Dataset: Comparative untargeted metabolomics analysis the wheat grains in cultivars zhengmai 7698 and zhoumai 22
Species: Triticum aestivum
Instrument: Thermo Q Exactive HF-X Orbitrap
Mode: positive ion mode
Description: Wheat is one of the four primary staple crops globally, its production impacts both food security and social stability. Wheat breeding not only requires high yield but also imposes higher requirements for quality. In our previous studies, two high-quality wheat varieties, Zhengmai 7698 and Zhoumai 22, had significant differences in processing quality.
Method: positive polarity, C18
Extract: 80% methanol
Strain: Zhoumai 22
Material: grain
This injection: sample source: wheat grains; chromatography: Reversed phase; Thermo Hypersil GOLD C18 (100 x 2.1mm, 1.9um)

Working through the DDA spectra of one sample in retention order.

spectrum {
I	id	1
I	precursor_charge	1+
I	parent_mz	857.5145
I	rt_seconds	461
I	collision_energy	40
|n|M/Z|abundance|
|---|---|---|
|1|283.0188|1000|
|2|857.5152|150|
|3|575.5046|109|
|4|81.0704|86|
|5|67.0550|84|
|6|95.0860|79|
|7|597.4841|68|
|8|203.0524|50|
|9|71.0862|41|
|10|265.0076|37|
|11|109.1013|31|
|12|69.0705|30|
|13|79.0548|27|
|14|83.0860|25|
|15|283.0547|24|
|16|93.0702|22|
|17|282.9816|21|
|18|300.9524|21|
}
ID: C43H79NaO13P+; most likely C43H79O13P as [M+Na]+. No structure assigned. Likely class: Glycerophospholipids.
Peaks: 67.0550: C5H7+ | 71.0862: C5H11+ | 81.0704: C6H9+ | 95.0860: C7H11+ | 203.0524: C6H12NaO6+ | 283.0188: C6H13NaO9P+ | 857.5152: precursor

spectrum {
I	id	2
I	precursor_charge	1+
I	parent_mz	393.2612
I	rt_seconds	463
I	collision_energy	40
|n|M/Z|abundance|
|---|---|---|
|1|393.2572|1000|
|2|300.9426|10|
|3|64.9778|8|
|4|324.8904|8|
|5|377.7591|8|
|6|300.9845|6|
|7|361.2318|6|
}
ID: No annotation.

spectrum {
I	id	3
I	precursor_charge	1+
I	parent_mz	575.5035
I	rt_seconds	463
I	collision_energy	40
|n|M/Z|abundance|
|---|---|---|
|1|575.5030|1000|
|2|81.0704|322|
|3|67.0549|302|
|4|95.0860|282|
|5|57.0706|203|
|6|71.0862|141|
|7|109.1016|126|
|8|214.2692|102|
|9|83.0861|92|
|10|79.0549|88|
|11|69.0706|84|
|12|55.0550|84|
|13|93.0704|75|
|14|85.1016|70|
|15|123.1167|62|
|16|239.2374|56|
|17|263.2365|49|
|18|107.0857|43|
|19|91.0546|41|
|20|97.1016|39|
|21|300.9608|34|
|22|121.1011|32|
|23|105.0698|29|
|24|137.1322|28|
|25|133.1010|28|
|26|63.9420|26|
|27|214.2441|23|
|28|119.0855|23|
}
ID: C37H67O4+; most likely C37H68O5 as [M+H-H2O]+. No structure assigned. Likely class: Glycerolipids.
Peaks: 55.0550: C4H7+ | 57.0706: C4H9+ | 67.0549: C5H7+ | 69.0706: C5H9+ | 71.0862: C5H11+ | 79.0549: C6H7+ | 81.0704: C6H9+ | 83.0861: C6H11+ | 85.1016: C6H13+ | 91.0546: C7H7+ | 93.0704: C7H9+ | 95.0860: C7H11+ | 97.1016: C7H13+ | 105.0698: C8H9+ | 107.0857: C8H11+ | 109.1016: C8H13+ | 119.0855: C9H11+ | 121.1011: C9H13+ | 123.1167: C9H15+ | 133.1010: C10H13+ | 137.1322: C10H17+ | 239.2374: C16H31O+ | 263.2365: C18H31O+ | 575.5030: precursor

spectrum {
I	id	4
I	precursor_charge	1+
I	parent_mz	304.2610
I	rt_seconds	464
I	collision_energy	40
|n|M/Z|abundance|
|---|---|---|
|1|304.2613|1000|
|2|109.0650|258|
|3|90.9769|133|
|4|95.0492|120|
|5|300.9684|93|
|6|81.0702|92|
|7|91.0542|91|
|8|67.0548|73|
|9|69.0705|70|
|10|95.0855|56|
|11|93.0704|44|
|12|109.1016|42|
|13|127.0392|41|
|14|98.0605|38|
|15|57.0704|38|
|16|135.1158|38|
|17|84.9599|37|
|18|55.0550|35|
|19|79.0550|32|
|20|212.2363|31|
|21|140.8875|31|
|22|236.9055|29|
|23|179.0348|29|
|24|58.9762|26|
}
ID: Ion formula C18H35NNaO+; adduct and structure open. Another ion of the same compound would help confirm this.
Peaks: 55.0550: C4H7+ | 57.0704: C4H9+ | 67.0548: C5H7+ | 69.0705: C5H9+ | 79.0550: C6H7+ | 81.0702: C6H9+ | 91.0542: C7H7+ | 93.0704: C7H9+ | 95.0492: C6H7O+ | 95.0855: C7H11+ | 98.0605: C5H8NO+ | 109.0650: C7H9O+ | 109.1016: C8H13+ | 304.2613: precursor

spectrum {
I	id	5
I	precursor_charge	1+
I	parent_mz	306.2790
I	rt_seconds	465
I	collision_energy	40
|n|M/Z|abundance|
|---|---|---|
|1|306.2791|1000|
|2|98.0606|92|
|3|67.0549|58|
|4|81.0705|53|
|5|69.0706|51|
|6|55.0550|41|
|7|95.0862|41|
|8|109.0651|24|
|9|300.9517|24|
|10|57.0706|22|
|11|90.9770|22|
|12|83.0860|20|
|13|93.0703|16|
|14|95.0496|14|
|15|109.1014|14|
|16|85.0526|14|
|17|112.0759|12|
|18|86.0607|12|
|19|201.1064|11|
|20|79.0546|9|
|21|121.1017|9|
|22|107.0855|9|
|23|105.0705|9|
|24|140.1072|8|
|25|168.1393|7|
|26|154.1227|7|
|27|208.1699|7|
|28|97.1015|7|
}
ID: C20H36NO+; most likely C20H35NO as [M+H]+. No structure assigned.
Ranked candidates for C20H35NO [M+H]+: 2-[(8Z,11Z)-heptadeca-8,11-dienyl]-4,5-dihydro-1,3-oxazole, CCCCCC=CCC=CCCCCCCCC1=NCCO1 (0.30) | something else (0.70)
Peaks: 55.0550: C4H7+ | 57.0706: C4H9+ | 67.0549: C5H7+ | 69.0706: C5H9+ | 79.0546: C6H7+ | 81.0705: C6H9+ | 83.0860: C6H11+ | 86.0607: C4H8NO+ | 93.0703: C7H9+ | 95.0496: C6H7O+ | 95.0862: C7H11+ | 97.1015: C7H13+ | 98.0606: C5H8NO+ | 105.0705: C8H9+ | 107.0855: C8H11+ | 109.0651: C7H9O+ | 109.1014: C8H13+ | 112.0759: C6H10NO+ | 121.1017: C9H13+ | 140.1072: C8H14NO+ | 154.1227: C9H16NO+ | 168.1393: C10H18NO+ | 208.1699: C13H22NO+ | 306.2791: precursor

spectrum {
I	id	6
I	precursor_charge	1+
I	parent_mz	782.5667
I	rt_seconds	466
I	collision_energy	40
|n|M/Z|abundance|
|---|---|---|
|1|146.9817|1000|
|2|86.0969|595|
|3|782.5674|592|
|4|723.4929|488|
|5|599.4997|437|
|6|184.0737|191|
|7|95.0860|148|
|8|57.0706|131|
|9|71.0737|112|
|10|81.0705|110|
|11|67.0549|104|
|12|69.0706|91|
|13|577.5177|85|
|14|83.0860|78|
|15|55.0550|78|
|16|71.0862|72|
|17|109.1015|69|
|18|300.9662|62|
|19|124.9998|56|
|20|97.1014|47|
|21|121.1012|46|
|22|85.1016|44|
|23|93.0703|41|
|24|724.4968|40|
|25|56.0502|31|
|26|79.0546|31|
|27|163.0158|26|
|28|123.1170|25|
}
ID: Best ion formula, uncertain: C42H82NNaO8P+. Likely class: Glycerophospholipids.
Peaks: 55.0550: C4H7+ | 57.0706: C4H9+ | 67.0549: C5H7+ | 69.0706: C5H9+ | 71.0862: C5H11+ | 81.0705: C6H9+ | 83.0860: C6H11+ | 85.1016: C6H13+ | 86.0969: C5H12N+ | 93.0703: C7H9+ | 95.0860: C7H11+ | 97.1014: C7H13+ | 109.1015: C8H13+ | 121.1012: C9H13+ | 146.9817: C2H5NaO4P+ | 577.5177: C35H70NaO4+ | 723.4929: C39H73NaO8P+ | 782.5674: precursor

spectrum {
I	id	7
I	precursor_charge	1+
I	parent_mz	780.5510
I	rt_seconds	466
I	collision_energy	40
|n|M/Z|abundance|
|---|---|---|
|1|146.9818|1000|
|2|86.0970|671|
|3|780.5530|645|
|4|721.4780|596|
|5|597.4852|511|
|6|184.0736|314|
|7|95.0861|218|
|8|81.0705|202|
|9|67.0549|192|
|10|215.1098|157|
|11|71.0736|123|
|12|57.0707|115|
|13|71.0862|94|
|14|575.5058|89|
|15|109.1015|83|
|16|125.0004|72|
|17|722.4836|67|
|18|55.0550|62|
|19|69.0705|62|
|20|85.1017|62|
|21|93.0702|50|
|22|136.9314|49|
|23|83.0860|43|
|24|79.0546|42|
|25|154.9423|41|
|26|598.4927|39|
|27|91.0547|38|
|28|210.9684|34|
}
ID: Ion formula C42H80NNaO8P+; adduct and structure open. Likely class: Glycerophospholipids.
Peaks: 55.0550: C4H7+ | 57.0707: C4H9+ | 67.0549: C5H7+ | 69.0705: C5H9+ | 71.0862: C5H11+ | 79.0546: C6H7+ | 81.0705: C6H9+ | 83.0860: C6H11+ | 85.1017: C6H13+ | 86.0970: C5H12N+ | 93.0702: C7H9+ | 95.0861: C7H11+ | 109.1015: C8H13+ | 146.9818: C2H5NaO4P+ | 575.5058: C37H67O4+ | 721.4780: C39H71NaO8P+ | 780.5530: precursor

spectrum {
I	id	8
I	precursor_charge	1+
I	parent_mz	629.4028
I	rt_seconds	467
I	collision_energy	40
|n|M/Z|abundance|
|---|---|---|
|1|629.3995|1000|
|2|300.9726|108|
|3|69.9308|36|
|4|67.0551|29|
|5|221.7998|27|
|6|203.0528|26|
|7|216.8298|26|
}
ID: Unknown.

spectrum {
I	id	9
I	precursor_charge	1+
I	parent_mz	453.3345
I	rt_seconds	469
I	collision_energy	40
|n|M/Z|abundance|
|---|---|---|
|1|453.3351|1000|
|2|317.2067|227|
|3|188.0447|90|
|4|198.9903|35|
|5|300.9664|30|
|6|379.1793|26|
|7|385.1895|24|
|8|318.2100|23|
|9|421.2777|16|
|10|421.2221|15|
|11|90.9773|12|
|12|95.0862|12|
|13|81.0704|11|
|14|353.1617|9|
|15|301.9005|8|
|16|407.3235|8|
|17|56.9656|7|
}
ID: Not annotated.

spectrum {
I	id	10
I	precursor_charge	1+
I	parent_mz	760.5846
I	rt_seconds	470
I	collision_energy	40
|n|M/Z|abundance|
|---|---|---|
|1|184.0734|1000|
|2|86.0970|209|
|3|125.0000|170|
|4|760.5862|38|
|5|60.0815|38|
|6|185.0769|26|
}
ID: PC 34:1, C42H82NO8P, [M+H]+; phosphatidylcholine by its class-specific fragments.
Peaks: 86.0970: C5H12N+ | 125.0000: C2H6O4P+ | 184.0734: C5H15NO4P+ | 760.5862: precursor

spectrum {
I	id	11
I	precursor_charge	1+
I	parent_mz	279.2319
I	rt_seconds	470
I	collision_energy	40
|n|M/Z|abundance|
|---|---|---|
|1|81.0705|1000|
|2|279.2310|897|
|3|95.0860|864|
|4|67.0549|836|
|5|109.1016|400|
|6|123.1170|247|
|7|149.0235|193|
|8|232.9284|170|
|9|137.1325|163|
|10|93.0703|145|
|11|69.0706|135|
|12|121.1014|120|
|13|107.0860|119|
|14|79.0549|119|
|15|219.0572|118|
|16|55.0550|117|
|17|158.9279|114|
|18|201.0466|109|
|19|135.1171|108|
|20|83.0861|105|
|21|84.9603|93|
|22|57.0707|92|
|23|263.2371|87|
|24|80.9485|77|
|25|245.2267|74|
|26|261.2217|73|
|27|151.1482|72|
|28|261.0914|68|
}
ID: Ion formula C18H31O2+; adduct and structure open. Likely class: Fatty Acyls. May be an in-source fragment.
Peaks: 55.0550: C4H7+ | 57.0707: C4H9+ | 67.0549: C5H7+ | 69.0706: C5H9+ | 79.0549: C6H7+ | 81.0705: C6H9+ | 83.0861: C6H11+ | 93.0703: C7H9+ | 95.0860: C7H11+ | 107.0860: C8H11+ | 109.1016: C8H13+ | 121.1014: C9H13+ | 123.1170: C9H15+ | 135.1171: C10H15+ | 137.1325: C10H17+ | 151.1482: C11H19+ | 261.2217: C18H29O+ | 279.2310: precursor

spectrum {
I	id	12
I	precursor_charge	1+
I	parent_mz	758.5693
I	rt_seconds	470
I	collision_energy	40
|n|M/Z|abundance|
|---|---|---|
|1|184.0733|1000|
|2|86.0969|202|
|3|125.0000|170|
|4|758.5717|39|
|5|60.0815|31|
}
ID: Level 3: PC 34:2 | C42H80NO8P | [M+H]+.
Peaks: 86.0969: C5H12N+ | 125.0000: C2H6O4P+ | 184.0733: C5H15NO4P+ | 758.5717: precursor
